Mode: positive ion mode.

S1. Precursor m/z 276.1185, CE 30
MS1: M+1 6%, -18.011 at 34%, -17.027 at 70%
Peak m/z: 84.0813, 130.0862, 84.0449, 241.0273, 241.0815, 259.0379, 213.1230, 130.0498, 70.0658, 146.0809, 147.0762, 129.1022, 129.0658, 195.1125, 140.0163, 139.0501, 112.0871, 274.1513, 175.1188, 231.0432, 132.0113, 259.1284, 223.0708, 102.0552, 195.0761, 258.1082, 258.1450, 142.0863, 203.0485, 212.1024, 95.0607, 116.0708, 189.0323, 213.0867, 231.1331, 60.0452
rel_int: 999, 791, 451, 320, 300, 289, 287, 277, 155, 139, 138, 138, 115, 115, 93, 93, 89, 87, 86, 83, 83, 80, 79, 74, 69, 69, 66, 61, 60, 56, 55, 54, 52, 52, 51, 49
ion: C5H10N+ (C5H8N2O6 lost), C6H12NO2+ (C4H6N2O4 lost), C4H6NO+ (C6H12N2O5 lost), -, C10H13N2O5+ (H2O + NH3 lost), -, -, C5H8NO3+ (C5H10N2O3 lost), C4H8N+, C6H12NO3+ (C4H6N2O3 lost), C5H11N2O3+ (C5H7NO3 lost), C6H13N2O+ (C4H5NO5 lost), C5H9N2O2+ (C5H9NO4 lost), -, -, C6H7N2O2+ (C4H11NO4 lost), C5H10N3+ (C5H8O6 lost), -, -, -, -, -, C10H11N2O4+ (2 H2O + NH3 lost), C4H8NO2+ (C6H10N2O4 lost), C9H11N2O3+ (CH7NO3 lost), C10H16N3O5+ (H2O lost), -, C7H12NO2+ (C3H6N2O4 lost), -, C9H14N3O3+ (CH2O2 + H2O lost), C5H7N2+ (C5H11NO6 lost), C5H10NO2+ (C5H8N2O4 lost), -, C9H13N2O4+ (CH5NO2 lost), -, C2H6NO+
Annotation: Ion C10H18N3O6+, likely [M+H]+ of C10H17N3O6; structure open. Likely class: Carboxylic acids and derivatives. Confidence 0.98. Retention 603 s.

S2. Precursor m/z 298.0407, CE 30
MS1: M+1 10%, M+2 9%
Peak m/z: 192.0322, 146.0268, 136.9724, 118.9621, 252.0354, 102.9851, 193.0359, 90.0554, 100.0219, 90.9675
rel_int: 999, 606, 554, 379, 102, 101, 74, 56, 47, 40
ion: C6H10NO4S+ (C3H6O2S lost), C5H8NO2S+ (C4H8O4S lost), C3H5O2S2+ (C6H11NO4 lost), C3H3OS2+ (C6H13NO5 lost), C8H14NO4S2+ (CH2O2 lost), C3H3O2S+ (C6H13NO4S lost), -, C3H8NO2+, C4H6NS+ (C5H10O6S lost), C2H3S2+
Annotation: Ion C9H16NO6S2+, likely [M+H]+ of C9H15NO6S2; structure open. Likely class: Carboxylic acids and derivatives. Confidence 0.99. Retention 605 s.
Chance of each structure for C9H15NO6S2 [M+H]+: CC(NC(CSSCCC(=O)O)C(=O)O)C(=O)O (in silico): 21%; something else: 79%

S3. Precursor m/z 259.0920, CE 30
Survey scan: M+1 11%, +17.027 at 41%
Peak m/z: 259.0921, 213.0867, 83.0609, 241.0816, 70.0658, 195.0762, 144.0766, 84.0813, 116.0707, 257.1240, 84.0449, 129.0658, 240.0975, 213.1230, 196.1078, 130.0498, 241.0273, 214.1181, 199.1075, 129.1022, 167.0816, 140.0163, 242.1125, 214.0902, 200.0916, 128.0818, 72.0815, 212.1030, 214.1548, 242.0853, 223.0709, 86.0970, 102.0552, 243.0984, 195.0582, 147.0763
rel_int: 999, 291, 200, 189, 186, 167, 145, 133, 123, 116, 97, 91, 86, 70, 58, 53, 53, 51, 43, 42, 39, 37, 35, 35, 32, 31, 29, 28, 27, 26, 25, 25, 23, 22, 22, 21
ion: C10H15N2O6+ (precursor), C9H13N2O4+ (CH2O2 lost), C4H7N2+ (C6H8O6 lost), C10H13N2O5+ (H2O lost), C4H8N+ (C6H7NO6 lost), C9H11N2O3+ (CH2O2 + H2O lost), -, C5H10N+ (C5H5NO6 lost), C5H10NO2+ (C5H5NO4 lost), -, C4H6NO+ (C6H9NO5 lost), C5H9N2O2+ (C5H6O4 lost), -, -, -, C5H8NO3+ (C5H7NO3 lost), -, -, -, C6H13N2O+ (C4H2O5 lost), C8H11N2O2+ (C2H4O4 lost), -, -, -, C9H14NO4+ (CHNO2 lost), -, C4H10N+ (C6H5NO6 lost), -, -, -, C10H11N2O4+ (2 H2O lost), C5H12N+ (C5H3NO6 lost), C4H8NO2+ (C6H7NO4 lost), -, -, C5H11N2O3+ (C5H4O3 lost)
Annotation: Ion formula probably C10H15N2O6+. Likely class: Carboxylic acids and derivatives. Confidence 0.79. Retention 605 s.
Chance of each structure: O=C(O)CCC1N=C(O)C(CCC(=O)O)N=C1O as [M+H]+: 14%; .gamma.-Glutamyl-L-glutamic Acid, NC(CCC(=O)NC(CCC(=O)O)C(=O)O)C(=O)O as [M+H-H2O]+: 4%; something else: 82%

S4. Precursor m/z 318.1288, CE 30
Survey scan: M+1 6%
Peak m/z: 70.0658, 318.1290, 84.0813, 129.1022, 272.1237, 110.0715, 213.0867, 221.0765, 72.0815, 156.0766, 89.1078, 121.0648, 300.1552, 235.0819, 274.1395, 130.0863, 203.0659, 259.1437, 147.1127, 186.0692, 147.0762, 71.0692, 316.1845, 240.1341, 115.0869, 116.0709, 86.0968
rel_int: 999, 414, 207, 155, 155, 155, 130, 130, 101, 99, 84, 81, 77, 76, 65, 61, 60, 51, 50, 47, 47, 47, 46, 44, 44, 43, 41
ion: C4H8N+, C12H20N3O7+ (precursor), C5H10N+, C6H13N2O+ (C6H7NO6 lost), C11H18N3O5+ (CH2O2 lost), C5H8N3+, C9H13N2O4+ (C3H7NO3 lost), C7H13N2O6+ (C5H7NO lost), C4H10N+, C6H10N3O2+ (C6H10O5 lost), C4H13N2+, C8H9O+ (C4H11N3O6 lost), -, C9H15O7+ (C3H5N3 lost), C11H20N3O5+ (CO2 lost), C6H12NO2+ (C6H8N2O5 lost), C7H11N2O5+ (C5H9NO2 lost), -, C6H15N2O2+ (C6H5NO5 lost), -, C5H11N2O3+ (C7H9NO4 lost), -, -, C11H18N3O3+ (CH2O4 lost), C5H11N2O+, C5H10NO2+, C5H12N+
Annotation: Formula only (level 4): C12H19N3O7, [M+H]+. Retention 605 s.

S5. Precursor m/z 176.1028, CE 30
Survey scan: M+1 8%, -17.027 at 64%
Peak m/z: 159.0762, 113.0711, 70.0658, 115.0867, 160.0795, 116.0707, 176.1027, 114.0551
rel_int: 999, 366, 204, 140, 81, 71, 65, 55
ion: C6H11N2O3+ (NH3 lost), C5H9N2O+ (CH5NO2 lost), C4H8N+ (C2H6N2O3 lost), C5H11N2O+ (CH3NO2 lost), -, C5H10NO2+ (CH4N2O lost), C6H14N3O3+ (precursor), C5H8NO2+ (CH6N2O lost)
Annotation: Neutral formula C6H13N3O3 ([M+H]+); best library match Citrulline, SMILES NC(=O)NCCCC(N)C(=O)O. (Organic acids and derivatives / Carboxylic acids and derivatives). Retention 606 s.

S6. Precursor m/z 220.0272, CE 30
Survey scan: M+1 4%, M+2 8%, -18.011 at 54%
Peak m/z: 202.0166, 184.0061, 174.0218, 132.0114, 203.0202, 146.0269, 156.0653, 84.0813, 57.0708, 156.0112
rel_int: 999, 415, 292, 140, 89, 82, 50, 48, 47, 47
ion: C7H8NO4S+ (H2O lost), C7H6NO3S+ (2 H2O lost), C6H8NO3S+ (CH2O2 lost), C4H6NO2S+ (C3H4O3 lost), -, C5H8NO2S+ (C2H2O3 lost), C7H10NO3+ (O2S lost), C5H10N+ (C2O5S lost), C4H9+ (C3HNO5S lost), C6H6NO2S+ (CH2O2 + H2O lost)
Annotation: The ion is C7H10NO5S+. Likely class: Carboxylic acids and derivatives. Confidence 0.98. Retention 608 s.
Chance of each structure for C7H9NO5S [M+H]+: O=C(O)CC1SCC(C(=O)O)NC1=O (in silico): 9%; O=C(O)C=CC(=O)NC(CS)C(=O)O (in silico): 4%; something else: 87%

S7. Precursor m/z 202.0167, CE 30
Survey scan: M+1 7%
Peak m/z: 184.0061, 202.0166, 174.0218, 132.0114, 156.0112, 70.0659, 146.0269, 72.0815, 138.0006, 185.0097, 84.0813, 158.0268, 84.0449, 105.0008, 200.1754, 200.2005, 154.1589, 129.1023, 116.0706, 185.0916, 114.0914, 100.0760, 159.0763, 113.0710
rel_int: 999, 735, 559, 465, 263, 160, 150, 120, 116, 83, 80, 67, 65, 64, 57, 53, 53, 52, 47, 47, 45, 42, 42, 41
ion: C7H6NO3S+ (H2O lost), C7H8NO4S+ (precursor), C6H8NO3S+ (CO lost), C4H6NO2S+ (C3H2O2 lost), C6H6NO2S+ (CH2O2 lost), C4H8N+ (C3O4S lost), C5H8NO2S+ (C2O2 lost), -, C6H4NOS+ (CH2O2 + H2O lost), -, -, C6H8NO2S+ (CO2 lost), C4H6NO+ (C3H2O3S lost), C3H5O2S+ (C4H3NO2 lost), -, -, -, -, -, -, -, -, -, -
Annotation: Ion formula probably C7H8NO4S+. Confidence 0.86. Retention 608 s.

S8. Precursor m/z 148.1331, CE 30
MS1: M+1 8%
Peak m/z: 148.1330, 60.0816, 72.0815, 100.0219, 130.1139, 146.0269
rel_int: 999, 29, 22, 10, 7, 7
ion: C7H18NO2+ (precursor), C3H10N+ (C4H8O2 lost), C4H10N+ (C3H8O2 lost), -, -, -
Annotation: The ion is C7H18NO2+. Confidence 1.00. Retention 609 s.

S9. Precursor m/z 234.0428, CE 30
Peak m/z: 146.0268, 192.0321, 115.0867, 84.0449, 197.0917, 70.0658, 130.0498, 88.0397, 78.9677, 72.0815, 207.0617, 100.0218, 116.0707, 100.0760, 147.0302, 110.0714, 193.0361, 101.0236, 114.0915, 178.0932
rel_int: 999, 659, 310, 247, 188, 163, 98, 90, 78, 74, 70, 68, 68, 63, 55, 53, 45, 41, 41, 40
ion: C5H8NO2S+ (C3H4O3 lost), C6H10NO4S+ (C2H2O lost), -, C4H6NO+ (C4H6O4S lost), -, C4H8N+ (C4H4O5S lost), C5H8NO3+ (C3H4O2S lost), C3H6NO2+ (C5H6O3S lost), -, C4H10N+ (C4H2O5S lost), -, C4H6NS+ (C4H6O5 lost), C5H10NO2+ (C3H2O3S lost), C5H10NO+ (C3H2O4S lost), -, -, -, C4H5O3+ (C4H7NO2S lost), C6H12NO+ (C2O4S lost), -
Annotation: Ion C8H12NO5S+, likely [M+H]+ of C8H11NO5S; structure open. Likely class: Carboxylic acids and derivatives. Confidence 0.91. Retention 611 s.
Chance of each structure for C8H11NO5S [M+H]+: 3-acetyl-2-methyl-1,3-thiazolidine-2,4-dicarboxylic acid, CC(=O)N1C(C(=O)O)CSC1(C)C(=O)O: 20%; 2-acetamido-3-[(E)-2-carboxyethenyl]sulfanylpropanoic acid, CC(=O)NC(CSC=CC(=O)O)C(=O)O: 3%; something else: 77%

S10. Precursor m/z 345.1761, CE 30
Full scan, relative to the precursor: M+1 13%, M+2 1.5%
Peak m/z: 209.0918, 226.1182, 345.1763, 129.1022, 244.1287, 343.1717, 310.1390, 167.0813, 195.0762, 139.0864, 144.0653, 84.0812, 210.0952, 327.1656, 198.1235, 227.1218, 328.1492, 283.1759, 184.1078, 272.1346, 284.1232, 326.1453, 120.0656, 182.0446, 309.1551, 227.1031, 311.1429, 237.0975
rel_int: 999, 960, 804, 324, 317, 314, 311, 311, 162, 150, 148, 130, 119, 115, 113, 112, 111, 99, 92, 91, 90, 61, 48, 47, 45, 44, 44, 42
ion: C10H13N2O3+ (C4H12N2O3 lost), C10H16N3O3+ (C4H9NO3 lost), -, C6H13N2O+, C10H18N3O4+ (C4H7NO2 lost), -, C14H20N3O5+ (H2O + NH3 lost), C8H11N2O2+ (C6H14N2O4 lost), C9H11N2O3+ (C5H14N2O3 lost), C7H11N2O+, C6H10NO3+, C5H10N+, -, C14H23N4O5+ (H2O lost), C9H16N3O2+ (C5H9NO4 lost), -, C14H22N3O6+ (NH3 lost), C13H23N4O3+ (CH2O3 lost), C8H14N3O2+ (C6H11NO4 lost), -, C12H18N3O5+ (C2H7NO lost), -, C4H10NO3+, C8H8NO4+ (C6H17N3O2 lost), C14H21N4O4+ (2 H2O lost), C10H15N2O4+ (C4H10N2O2 lost), -, -
Annotation: The ion is C14H25N4O6+. Confidence 0.91. Retention 613 s.

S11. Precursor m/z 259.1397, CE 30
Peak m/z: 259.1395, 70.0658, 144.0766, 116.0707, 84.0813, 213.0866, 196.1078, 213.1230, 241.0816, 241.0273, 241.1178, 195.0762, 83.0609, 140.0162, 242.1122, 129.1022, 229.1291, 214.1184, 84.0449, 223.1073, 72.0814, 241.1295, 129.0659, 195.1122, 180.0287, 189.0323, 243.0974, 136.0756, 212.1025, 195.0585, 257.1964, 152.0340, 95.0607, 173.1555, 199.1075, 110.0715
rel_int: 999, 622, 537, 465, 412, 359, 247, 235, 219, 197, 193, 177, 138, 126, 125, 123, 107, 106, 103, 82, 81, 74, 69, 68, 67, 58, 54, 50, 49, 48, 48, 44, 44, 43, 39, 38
ion: C10H19N4O4+ (precursor), C4H8N+ (C6H11N3O4 lost), C5H10N3O2+ (C5H9NO2 lost), C5H10NO2+ (C5H9N3O2 lost), C5H10N+ (C5H9N3O4 lost), C9H13N2O4+ (CH6N2 lost), C9H14N3O2+ (CH5NO2 lost), -, -, -, -, C9H11N2O3+ (CH8N2O lost), C4H7N2+ (C6H12N2O4 lost), -, -, C6H13N2O+ (C4H6N2O3 lost), C9H17N4O3+ (CH2O lost), C9H16N3O3+ (CH3NO lost), C4H6NO+ (C6H13N3O3 lost), -, C4H10N+ (C6H9N3O4 lost), C10H17N4O3+ (H2O lost), C5H9N2O2+ (C5H10N2O2 lost), -, -, -, -, C8H10NO+ (C2H9N3O3 lost), C9H14N3O3+ (CH5NO lost), -, -, C7H6NO3+ (C3H13N3O lost), C5H7N2+ (C5H12N2O4 lost), -, C9H15N2O3+ (CH4N2O lost), C5H8N3+ (C5H11NO4 lost)
Annotation: Ion C10H19N4O4+, likely [M+H]+ of C10H18N4O4; structure open. Likely class: Carboxylic acids and derivatives. Confidence 0.92. Retention 613 s.
Chance of each structure for C10H18N4O4 [M+H]+: NC(CCCN=C1NC(=O)C(CCO)N1)C(=O)O: 19%; CC1(CO)NC(=NCCCC(N)C(=O)O)NC1=O: 7%; something else: 74%

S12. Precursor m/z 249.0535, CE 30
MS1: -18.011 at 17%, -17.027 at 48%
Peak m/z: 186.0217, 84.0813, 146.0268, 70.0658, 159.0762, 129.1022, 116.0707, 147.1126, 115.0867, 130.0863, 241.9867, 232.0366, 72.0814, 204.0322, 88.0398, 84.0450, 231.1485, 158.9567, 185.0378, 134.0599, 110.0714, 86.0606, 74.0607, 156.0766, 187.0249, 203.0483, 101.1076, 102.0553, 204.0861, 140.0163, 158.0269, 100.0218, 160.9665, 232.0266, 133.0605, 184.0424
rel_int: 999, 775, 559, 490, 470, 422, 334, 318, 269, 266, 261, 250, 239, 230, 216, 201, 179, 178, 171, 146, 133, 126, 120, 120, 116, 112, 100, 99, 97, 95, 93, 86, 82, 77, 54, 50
ion: C7H8NO3S+ (CH5NO2 lost), C5H10N+ (C3H3NO5S lost), C5H8NO2S+ (C3H5NO3 lost), C4H8N+ (C4H5NO5S lost), C6H11N2O3+ (C2H2O2S lost), C6H13N2O+ (C2O4S lost), C5H10NO2+ (C3H3NO3S lost), -, C5H11N2O+ (C3H2O4S lost), C6H12NO2+ (C2HNO3S lost), -, -, C4H10N+ (C4H3NO5S lost), C7H10NO4S+ (CH3NO lost), C3H6NO2+ (C5H7NO3S lost), C4H6NO+ (C4H7NO4S lost), -, -, C7H9N2O2S+ (CH2O2 + H2O lost), C8H8NO+ (H5NO4S lost), -, C4H8NO+ (C4H5NO4S lost), C3H8NO+ (C5H5NO4S lost), -, -, C7H11N2O3S+ (CH2O2 lost), C5H13N2+ (C3O5S lost), C4H8NO2+ (C4H5NO3S lost), -, C6H6NOS+ (C2H7NO4 lost), C6H8NO2S+ (C2H5NO3 lost), C4H6NS+ (C4H7NO5 lost), -, C8H10NO5S+ (NH3 lost), C4H9N2O3+ (C4H4O2S lost), -
Annotation: The ion is C8H13N2O5S+. Likely class: Carboxylic acids and derivatives. Confidence 0.93. Retention 615 s.

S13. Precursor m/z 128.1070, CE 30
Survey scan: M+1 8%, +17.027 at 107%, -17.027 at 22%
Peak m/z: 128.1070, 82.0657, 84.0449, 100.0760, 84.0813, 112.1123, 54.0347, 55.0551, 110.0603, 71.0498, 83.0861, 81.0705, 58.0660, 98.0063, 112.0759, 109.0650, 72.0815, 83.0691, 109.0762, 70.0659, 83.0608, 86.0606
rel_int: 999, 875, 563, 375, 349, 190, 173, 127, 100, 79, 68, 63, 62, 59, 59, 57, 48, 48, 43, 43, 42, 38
ion: C7H14NO+ (precursor), C5H8N+ (C2H6O lost), C4H6NO+ (C3H8 lost), C5H10NO+ (C2H4 lost), C5H10N+ (C2H4O lost), -, C3H4N+ (C4H10O lost), C4H7+ (C3H7NO lost), -, C4H7O+ (C3H7N lost), C6H11+ (CH3NO lost), C6H9+ (CH5NO lost), C3H8N+ (C4H6O lost), -, C6H10NO+ (CH4 lost), -, C4H10N+ (C3H4O lost), -, -, C4H8N+ (C3H6O lost), -, C4H8NO+ (C3H6 lost)
Annotation: The ion is C7H14NO+. Confidence 0.98. Retention 618 s.

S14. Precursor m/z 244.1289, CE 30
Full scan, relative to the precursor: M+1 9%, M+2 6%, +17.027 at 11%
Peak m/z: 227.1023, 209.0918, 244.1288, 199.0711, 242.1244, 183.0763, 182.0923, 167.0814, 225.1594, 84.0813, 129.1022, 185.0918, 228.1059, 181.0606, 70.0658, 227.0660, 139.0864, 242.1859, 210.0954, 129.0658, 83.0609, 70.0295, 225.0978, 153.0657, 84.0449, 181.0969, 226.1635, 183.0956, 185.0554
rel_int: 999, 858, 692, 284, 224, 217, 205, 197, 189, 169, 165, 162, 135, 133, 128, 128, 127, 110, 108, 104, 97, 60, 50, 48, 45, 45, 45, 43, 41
ion: C10H15N2O4+ (NH3 lost), C10H13N2O3+ (H2O + NH3 lost), C10H18N3O4+ (precursor), C8H11N2O4+ (C2H7N lost), -, C8H11N2O3+ (C2H7NO lost), C8H12N3O2+ (C2H6O2 lost), C8H11N2O2+ (C2H7NO2 lost), -, C5H10N+ (C5H8N2O4 lost), C6H13N2O+ (C4H5NO3 lost), C8H13N2O3+ (C2H5NO lost), -, C8H9N2O3+ (C2H9NO lost), C4H8N+ (C6H10N2O4 lost), -, C7H11N2O+ (C3H7NO3 lost), -, -, C5H9N2O2+ (C5H9NO2 lost), C4H7N2+ (C6H11NO4 lost), C3H4NO+ (C7H14N2O3 lost), -, C7H9N2O2+ (C3H9NO2 lost), C4H6NO+ (C6H12N2O3 lost), C9H13N2O2+ (CH5NO2 lost), -, -, C7H9N2O4+ (C3H9N lost)
Annotation: Ion formula probably C10H18N3O4+. Confidence 0.79. Retention 621 s.

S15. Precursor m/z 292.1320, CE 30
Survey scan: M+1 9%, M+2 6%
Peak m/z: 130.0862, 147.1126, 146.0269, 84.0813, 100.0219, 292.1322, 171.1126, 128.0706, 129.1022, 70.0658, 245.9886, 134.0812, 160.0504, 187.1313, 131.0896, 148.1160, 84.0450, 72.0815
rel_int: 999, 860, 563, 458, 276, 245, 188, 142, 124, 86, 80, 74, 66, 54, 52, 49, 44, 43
ion: C6H12NO2+ (C5H10N2O2S lost), C6H15N2O2+ (C5H7NO2S lost), C5H8NO2S+ (C6H14N2O2 lost), C5H10N+, C4H6NS+ (C7H16N2O4 lost), C11H22N3O4S+ (precursor), -, -, C6H13N2O+ (C5H9NO3S lost), C4H8N+, -, -, -, -, -, -, C4H6NO+, C4H10N+
Annotation: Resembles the [M+H]+ spectrum of a known compound (NC(CCCCNC(=O)CCC(N)C(=O)O)C(=O)O, m/z 276.1554); the precursor differs by +S -O. 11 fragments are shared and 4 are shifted. Likely C11H21N3O4S, observed as [M+H]+. The link is tentative. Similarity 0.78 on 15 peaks. Retention 623 s.

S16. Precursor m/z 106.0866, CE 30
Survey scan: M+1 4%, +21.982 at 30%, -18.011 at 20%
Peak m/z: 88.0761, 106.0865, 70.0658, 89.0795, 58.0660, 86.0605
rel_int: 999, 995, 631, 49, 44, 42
ion: C4H10NO+ (H2O lost), C4H12NO2+ (precursor), C4H8N+ (2 H2O lost), -, -, -
Annotation: Level 2: Diethanolamine | C4H11NO2 | [M+H]+ | OCCNCCO. Class: Organonitrogen compounds. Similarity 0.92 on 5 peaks. Retention 623 s.

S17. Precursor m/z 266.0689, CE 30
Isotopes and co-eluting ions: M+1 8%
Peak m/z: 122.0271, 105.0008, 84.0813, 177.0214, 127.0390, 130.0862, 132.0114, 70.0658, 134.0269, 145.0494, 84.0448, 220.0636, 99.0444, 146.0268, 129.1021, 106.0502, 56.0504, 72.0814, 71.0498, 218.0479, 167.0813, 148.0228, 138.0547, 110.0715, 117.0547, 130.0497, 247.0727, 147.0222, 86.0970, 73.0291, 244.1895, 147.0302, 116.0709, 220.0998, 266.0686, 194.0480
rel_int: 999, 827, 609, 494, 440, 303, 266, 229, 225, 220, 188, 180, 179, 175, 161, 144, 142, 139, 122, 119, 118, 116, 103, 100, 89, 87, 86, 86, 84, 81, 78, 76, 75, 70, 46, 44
ion: C3H8NO2S+ (C6H8O4 lost), C3H5O2S+ (C6H11NO4 lost), C5H10N+ (C4H6O6S lost), C6H9O4S+ (C3H7NO2 lost), C6H7O3+ (C3H9NO3S lost), C6H12NO2+ (C3H4O4S lost), C4H6NO2S+ (C5H10O4 lost), C4H8N+ (C5H8O6S lost), C4H8NO2S+ (C5H8O4 lost), C6H9O4+ (C3H7NO2S lost), C4H6NO+ (C5H10O5S lost), C8H14NO4S+ (CH2O2 lost), C5H7O2+ (C4H9NO4S lost), C5H8NO2S+ (C4H8O4 lost), -, C3H8NO3+ (C6H8O3S lost), C3H6N+, C4H10N+ (C5H6O6S lost), C4H7O+ (C5H9NO5S lost), C8H12NO4S+ (CH4O2 lost), -, C8H6NS+ (CH10O6 lost), C7H8NO2+ (C2H8O4S lost), -, C5H9O3+ (C4H7NO3S lost), C5H8NO3+ (C4H8O3S lost), -, -, C5H12N+ (C4H4O6S lost), C3H5O2+ (C6H11NO4S lost), -, -, C5H10NO2+ (C4H6O4S lost), -, C9H16NO6S+ (precursor), C6H12NO4S+ (C3H4O2 lost)
Annotation: Ion C9H16NO6S+, likely [M+H]+ of C9H15NO6S; structure open. Likely class: Carboxylic acids and derivatives. Confidence 0.79. Retention 624 s.

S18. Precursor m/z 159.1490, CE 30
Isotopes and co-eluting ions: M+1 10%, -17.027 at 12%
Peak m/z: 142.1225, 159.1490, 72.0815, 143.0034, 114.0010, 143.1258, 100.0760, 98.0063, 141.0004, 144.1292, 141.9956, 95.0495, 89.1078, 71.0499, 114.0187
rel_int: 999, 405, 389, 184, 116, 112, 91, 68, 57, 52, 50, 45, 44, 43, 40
ion: C8H16NO+ (NH3 lost), C8H19N2O+ (precursor), C4H10N+ (C4H9NO lost), -, -, -, C5H10NO+ (C3H9N lost), -, -, -, -, -, C4H13N2+ (C4H6O lost), C4H7O+ (C4H12N2 lost), -
Annotation: Ion C8H19N2O+, likely [M+H]+ of C8H18N2O; structure open. Likely class: Carboximidic acids and derivatives. Confidence 0.94. Retention 626 s.
Chance of each structure for C8H18N2O [M+H]+: CCC=C(O)NCCCCN (in silico): 12%; something else: 88%

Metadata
Organism: Mus musculus gut microbiota
Mass spectrometer: Thermo Q Exactive Orbitrap
Sample metadata: time: 24 h; dose: 4 g/L; treatment: 13C-cellulose; material: culture medium of fecal microbiota; method: HILIC positive mode; matrix: Media
Title: Analysis of metabolites in gut microbioal culture media and microbial cells
